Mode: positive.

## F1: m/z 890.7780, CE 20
135.116: 8 [C10H15+]
149.133: 11 [C11H17+]
163.147: 9
165.161: 9
243.210: 29 [C18H27+]
261.222: 91 [C18H29O+]
262.226: 26
313.276: 15 [C22H35N+•]
317.247: 19 [C21H33O2+]
339.286: 12
573.483: 65
574.490: 23
577.515: 88
578.485: 9
578.516: 34
599.500: 95
600.510: 37 [C39H68O4+•]
837.723: 19
855.738: 100 [C55H99O6+ (H2O + NH3 lost)]
856.744: 65 [C54H98NO6+ (CH6O lost)]
857.747: 22
890.787: 7 [C55H104NO7+ (precursor)]
Interpretation: Composition C55H104NO7+; not identified further. (p = 0.98). RT = 417 s

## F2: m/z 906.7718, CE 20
139.114: 11
149.131: 10
261.219: 27
277.218: 49 [C18H29O2+]
313.272: 13
573.481: 12
573.508: 9
574.497: 13 [C37H66O4+•]
577.516: 100 [C37H69O4+]
578.526: 45
579.533: 11
589.484: 53 [C37H65O5+]
590.482: 13 [C36H64NO5+]
599.502: 23
600.503: 11
615.494: 75
615.525: 19
616.506: 43 [C39H68O5+•]
671.559: 10
855.748: 19
856.745: 12 [C54H98NO6+ (CH6O2 lost)]
871.752: 10
Interpretation: [M+NH4]+ of C55H100O8. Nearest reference: TG 52:3;O2; the fit is partial. RT = 411 s

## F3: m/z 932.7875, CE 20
109.101: 7 [C8H13+]
121.101: 10 [C9H13+]
139.110: 9
261.217: 22
265.254: 10 [C18H33O+]
277.217: 39 [C18H29O2+]
278.216: 11
339.288: 20 [C21H39O3+]
493.398: 7
599.470: 6
599.500: 30 [C39H67O4+]
600.502: 13
603.534: 100 [C39H71O4+]
604.534: 30 [C38H70NO4+]
605.544: 9
615.495: 90 [C39H67O5+]
616.500: 45
617.507: 7
881.750: 24 [C56H99NO6+•]
882.769: 14
897.749: 13 [C57H101O7+ (H2O + NH3 lost)]
898.745: 8 [C56H100NO7+ (CH6O lost)]
Interpretation: Composition C57H106NO8+; not identified further. (p = 0.97). RT = 415 s

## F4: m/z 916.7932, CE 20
135.118: 8 [C10H15+]
149.134: 8
163.149: 5 [C12H19+]
243.208: 11
243.220: 7
261.222: 45 [C18H29O+]
262.224: 8
265.260: 6
317.250: 14 [C21H33O2+]
339.289: 24 [C21H39O3+]
525.460: 6
599.503: 91 [C39H67O4+]
600.506: 36
601.514: 18
603.534: 54 [C39H71O4+]
604.538: 23
863.740: 11
864.757: 6
881.756: 100 [C57H101O6+ (H2O + NH3 lost)]
882.760: 68 [C56H100NO6+ (CH6O lost)]
883.766: 19 [C56H101NO6+•]
916.780: 10
Interpretation: Composition C57H106NO7+; not identified further. Class: Glycerolipids. (p = 0.94). RT = 421 s

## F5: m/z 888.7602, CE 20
173.123: 8
179.133: 7
179.142: 20 [C12H19O+]
259.211: 11
277.216: 92 [C18H29O2+]
278.218: 18
577.517: 75 [C37H69O4+]
578.514: 32 [C36H68NO4+]
578.547: 7
589.480: 60 [C37H65O5+]
589.500: 21 [C34H69O7+]
590.492: 28 [C37H66O5+•]
591.493: 8
595.470: 56
596.484: 8
615.496: 100 [C39H67O5+]
616.498: 49
617.488: 6
871.733: 30 [C55H99O7+ (NH3 lost)]
872.692: 8
872.733: 18 [C54H98NO7+ (CH4 lost)]
873.728: 7
Interpretation: Composition C55H102NO7+; not identified further. (p = 0.99). RT = 429 s

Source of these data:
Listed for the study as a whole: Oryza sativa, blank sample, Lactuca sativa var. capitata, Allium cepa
Acquired on: Waters Xevo G2 Q-Tof
Sample metadata: tissue: fruit storage parenchyma(fruit flesh); organism: Cucurbita maxima
Project: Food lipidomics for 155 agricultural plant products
